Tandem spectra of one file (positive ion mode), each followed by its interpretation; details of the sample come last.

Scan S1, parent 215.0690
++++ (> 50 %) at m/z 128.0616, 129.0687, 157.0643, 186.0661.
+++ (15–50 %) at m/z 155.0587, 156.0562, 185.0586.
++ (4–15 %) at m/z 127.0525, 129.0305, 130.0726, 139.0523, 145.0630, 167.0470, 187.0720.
C13H11O3+; most likely C13H10O3 as [M+H]+. No structure assigned. Estimated probability 0.92. It comes off at 395 s.
Assigned peaks: 185.0586: C12H9O2+ (loss of CH2O); 167.0470: C12H7O+ (loss of CH4O2); 157.0643: C11H9O+ (loss of C2H2O2); 145.0630: C10H9O+ (loss of C3H2O2); 139.0523: C11H7+ (loss of C2H4O3); 129.0687: C10H9+ (loss of C3H2O3); 127.0525: C10H7+ (loss of C3H4O3)

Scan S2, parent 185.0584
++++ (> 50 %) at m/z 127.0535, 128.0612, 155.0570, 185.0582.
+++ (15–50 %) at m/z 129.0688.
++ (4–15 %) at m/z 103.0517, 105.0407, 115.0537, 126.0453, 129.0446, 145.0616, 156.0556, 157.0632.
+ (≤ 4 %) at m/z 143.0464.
The ion is C12H9O2+. Estimated probability 1.00. It comes off at 395 s.
Chance of each structure for C12H10O3 [M+H-H2O]+: 2-Naphthoxyacetic acid, O=C(O)COc1ccc2ccccc2c1, p=0.13; none of these, p=0.87
Assigned peaks: 185.0582: precursor; 129.0688: C10H9+ (loss of C2O2); 127.0535: C10H7+ (loss of C2H2O2); 115.0537: C9H7+ (loss of C3H2O2)

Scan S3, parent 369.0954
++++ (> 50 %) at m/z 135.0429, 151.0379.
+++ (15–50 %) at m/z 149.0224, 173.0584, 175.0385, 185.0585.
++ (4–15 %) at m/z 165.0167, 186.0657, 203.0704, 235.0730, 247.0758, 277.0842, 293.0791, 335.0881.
The ion is C20H17O7+. Estimated probability 0.96. It comes off at 395 s.
Chance of each structure: Oc1cc2c(cc1C1OCC3C(c4cc5c(cc4O)OCO5)OCC13)OCO2 as [M+H-H2O]+, p=0.07; Aptosimone, O=C1OC(c2ccc3c(c2)OCO3)C2COC(c3ccc4c(c3)OCO4)C12 as [M+H]+, p=0.06; none of these, p=0.87
Assigned peaks: 293.0791: C18H13O4+ (loss of C2H4O3); 277.0842: C18H13O3+ (loss of C2H4O4); 247.0758: C17H11O2+; 235.0730: C16H11O2+; 203.0704: C12H11O3+; 185.0585: C12H9O2+; 175.0385: C10H7O3+; 173.0584: C11H9O2+; 165.0167: C8H5O4+; 151.0379: C8H7O3+; 149.0224: C8H5O3+; 135.0429: C8H7O2+

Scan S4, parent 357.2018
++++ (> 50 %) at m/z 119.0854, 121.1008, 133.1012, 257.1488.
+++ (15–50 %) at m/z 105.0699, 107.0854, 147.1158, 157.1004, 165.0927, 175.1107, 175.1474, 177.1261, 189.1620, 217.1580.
C20H30NaO4+; most likely C20H30O4 as [M+Na]+. No structure assigned. Estimated probability 0.90. It comes off at 424 s.
Chance of each structure for C20H30O4 [M+Na]+: Crispanone, CC=C(C)C(=O)OC1C=C(C)CCC2(O)C(C(C)C)CC(=O)C12C, p=0.18; Lapidine, CC=C(C)C(=O)OC1CC(C)=CC(=O)C2(C)CCC(O)(C(C)C)C12, p=0.09; none of these, p=0.73
Assigned peaks: 257.1488: C15H22NaO2+; 157.1004: C12H13+; 133.1012: C10H13+; 121.1008: C9H13+; 119.0854: C9H11+; 107.0854: C8H11+; 105.0699: C8H9+

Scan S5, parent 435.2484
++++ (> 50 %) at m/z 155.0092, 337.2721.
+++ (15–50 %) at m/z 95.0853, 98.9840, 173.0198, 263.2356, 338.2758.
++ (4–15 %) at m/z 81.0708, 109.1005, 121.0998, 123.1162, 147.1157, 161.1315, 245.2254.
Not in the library, but it fragments like LPA 18:1 offset by -2.0157 = -H2. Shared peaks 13, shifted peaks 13. Formula C21H39O7P, [M+H]+. Reads as two fewer hydrogens (one more ring or double bond). Treat the relationship as a lead only. It comes off at 429 s.
Assigned peaks: 337.2721: C21H37O3+ (loss of H3PO4); 263.2356: C18H31O+; 245.2254: C18H29+; 173.0198: C3H10O6P+; 161.1315: C12H17+; 155.0092: C3H8O5P+; 147.1157: C11H15+; 123.1162: C9H15+; 121.0998: C9H13+; 109.1005: C8H13+; 98.9840: H4O4P+; 95.0853: C7H11+; 81.0708: C6H9+

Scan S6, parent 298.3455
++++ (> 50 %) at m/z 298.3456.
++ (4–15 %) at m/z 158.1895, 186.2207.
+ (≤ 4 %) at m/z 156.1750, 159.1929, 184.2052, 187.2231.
The ion is C20H44N+. Estimated probability 1.00. It comes off at 440 s.
Assigned peaks: 298.3456: precursor; 186.2207: C12H28N+; 184.2052: C12H26N+; 158.1895: C10H24N+; 156.1750: C10H22N+

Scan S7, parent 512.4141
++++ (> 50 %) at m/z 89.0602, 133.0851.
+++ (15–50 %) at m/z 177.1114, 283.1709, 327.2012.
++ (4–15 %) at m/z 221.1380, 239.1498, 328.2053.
C26H58NO8+; most likely C26H54O8 as [M+NH4]+. No structure assigned. Estimated probability 0.93. It comes off at 466 s.
Chance of each structure for C26H54O8 [M+NH4]+: Dodecylheptaglycol, CCCCCCCCCCCCOCCOCCOCCOCCOCCOCCOCCO, p=0.38; CCCCCCCCCCC(C)OCCOCCOCCOCCOCCOCCOCCO (in silico), p=0.04; CCCCCCCC(CCCC)OCCOCCOCCOCCOCCOCCOCCO, p=0.04; none of these, p=0.54
Assigned peaks: 327.2012: C14H31O8+; 239.1498: C10H23O6+; 221.1380: C10H21O5+; 177.1114: C8H17O4+; 133.0851: C6H13O3+; 89.0602: C4H9O2+

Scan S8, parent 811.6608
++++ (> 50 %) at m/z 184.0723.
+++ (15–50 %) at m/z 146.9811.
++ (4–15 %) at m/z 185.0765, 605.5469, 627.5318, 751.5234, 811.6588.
Lipid SM 42:3;O2 (C47H91N2O6P, [M+H]+); chains and positions are not fixed. Estimated probability 0.97. It comes off at 526 s.
Assigned peaks: 811.6588: precursor; 184.0723: C5H15NO4P+

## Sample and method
Source given for the study: food metagenome
MS platform: maXis
Preparation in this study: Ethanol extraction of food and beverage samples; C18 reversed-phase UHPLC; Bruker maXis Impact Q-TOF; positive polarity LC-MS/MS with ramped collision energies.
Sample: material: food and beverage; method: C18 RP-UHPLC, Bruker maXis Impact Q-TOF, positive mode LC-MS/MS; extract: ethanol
Project: Global Foodomics dataset 3500
